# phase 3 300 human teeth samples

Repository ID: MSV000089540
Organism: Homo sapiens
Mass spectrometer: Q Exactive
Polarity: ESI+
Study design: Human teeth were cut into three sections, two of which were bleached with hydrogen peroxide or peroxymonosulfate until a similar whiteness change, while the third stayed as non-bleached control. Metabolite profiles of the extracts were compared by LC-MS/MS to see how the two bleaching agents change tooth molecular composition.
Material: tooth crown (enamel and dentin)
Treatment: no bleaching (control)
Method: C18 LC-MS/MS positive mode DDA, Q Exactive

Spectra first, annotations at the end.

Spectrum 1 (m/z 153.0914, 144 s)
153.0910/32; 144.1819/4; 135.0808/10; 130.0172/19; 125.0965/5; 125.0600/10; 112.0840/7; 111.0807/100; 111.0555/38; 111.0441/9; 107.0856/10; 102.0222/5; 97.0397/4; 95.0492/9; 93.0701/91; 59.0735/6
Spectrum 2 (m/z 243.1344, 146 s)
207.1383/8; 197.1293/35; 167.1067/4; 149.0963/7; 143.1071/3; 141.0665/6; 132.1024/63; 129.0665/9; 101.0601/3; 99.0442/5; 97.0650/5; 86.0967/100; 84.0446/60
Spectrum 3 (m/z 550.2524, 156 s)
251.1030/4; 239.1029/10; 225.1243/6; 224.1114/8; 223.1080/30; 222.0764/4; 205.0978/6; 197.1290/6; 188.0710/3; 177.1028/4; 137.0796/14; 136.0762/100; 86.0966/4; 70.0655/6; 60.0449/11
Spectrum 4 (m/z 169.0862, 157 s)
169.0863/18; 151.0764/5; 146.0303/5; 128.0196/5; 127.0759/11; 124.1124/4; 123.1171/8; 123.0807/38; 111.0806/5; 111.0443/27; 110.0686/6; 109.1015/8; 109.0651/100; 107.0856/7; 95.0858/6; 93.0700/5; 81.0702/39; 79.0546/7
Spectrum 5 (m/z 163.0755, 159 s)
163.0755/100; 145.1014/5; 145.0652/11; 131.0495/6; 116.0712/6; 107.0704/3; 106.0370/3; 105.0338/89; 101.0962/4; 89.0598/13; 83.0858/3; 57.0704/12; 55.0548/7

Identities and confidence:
1 (153.0914): Composition C9H13O2+; not identified further. (p = 1.00).
Peak assignments: 93.0701 C7H9+ (loss of C2H4O2); 95.0492 C6H7O+ (loss of C3H6O); 107.0856 C8H11+ (loss of CH2O2); 111.0441 C6H7O2+ (loss of C3H6); 111.0807 C7H11O+ (loss of C2H2O); 125.0600 C7H9O2+ (loss of C2H4); 125.0965 C8H13O+ (loss of CO); 135.0808 C9H11O+ (loss of H2O); 153.0910 C9H13O2+ precursor
2 (243.1344): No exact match. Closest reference: Pyroglutamylvaline, CC(C)C(NC(=O)C1CCC(=O)N1)C(=O)O ([M+H]+ 229.1183), shifted by +14.0157 (+CH2). Likely C11H18N2O4, observed as [M+H]+. The link is tentative.
Peak assignments: 84.0446 C4H6NO+; 86.0967 C5H12N+; 129.0665 C5H9N2O2+; 132.1024 C6H14NO2+; 197.1293 C10H17N2O2+ (loss of CH2O2)
3 (550.2524): Composition C25H36N5O9+; not identified further. Class: Polypeptides. (p = 0.99).
Peak assignments: 60.0449 C2H6NO+; 70.0655 C4H8N+; 136.0762 C8H10NO+; 197.1290 C10H17N2O2+; 205.0978 C11H13N2O2+; 223.1080 C11H15N2O3+; 225.1243 C11H17N2O3+; 239.1029 C11H15N2O4+
4 (169.0862): Ion C9H13O3+, likely [M+H]+ of C9H12O3; structure open. (p = 0.81).
Peak assignments: 79.0546 C6H7+ (loss of C3H6O3); 81.0702 C6H9+ (loss of C3H4O3); 93.0700 C7H9+ (loss of C2H4O3); 95.0858 C7H11+ (loss of C2H2O3); 107.0856 C8H11+ (loss of CH2O3); 109.0651 C7H9O+ (loss of C2H4O2); 111.0443 C6H7O2+ (loss of C3H6O); 111.0806 C7H11O+ (loss of C2H2O2); 123.0807 C8H11O+ (loss of CH2O2); 127.0759 C7H11O2+ (loss of C2H2O); 151.0764 C9H11O2+ (loss of H2O); 169.0863 C9H13O3+ precursor
Possible structures for C9H12O3 [M+H]+ (probability): 3,5-dimethyl-5-(2-oxopropyl)furan-2-one, CC(=O)CC1(C)C=C(C)C(=O)O1 0.10; 3-methyl-2-(3-oxobutyl)-2H-furan-5-one, CC(=O)CCC1OC(=O)C=C1C 0.08; CC(=O)CC1(C)OC(C)=CC1=O (in silico) 0.04; not listed 0.78
5 (163.0755): Composition C10H11O2+; not identified further. (p = 1.00).
Peak assignments: 55.0548 C4H7+; 105.0338 C7H5O+ (loss of C3H6O); 131.0495 C9H7O+ (loss of CH4O); 145.0652 C10H9O+ (loss of H2O); 163.0755 C10H11O2+ precursor
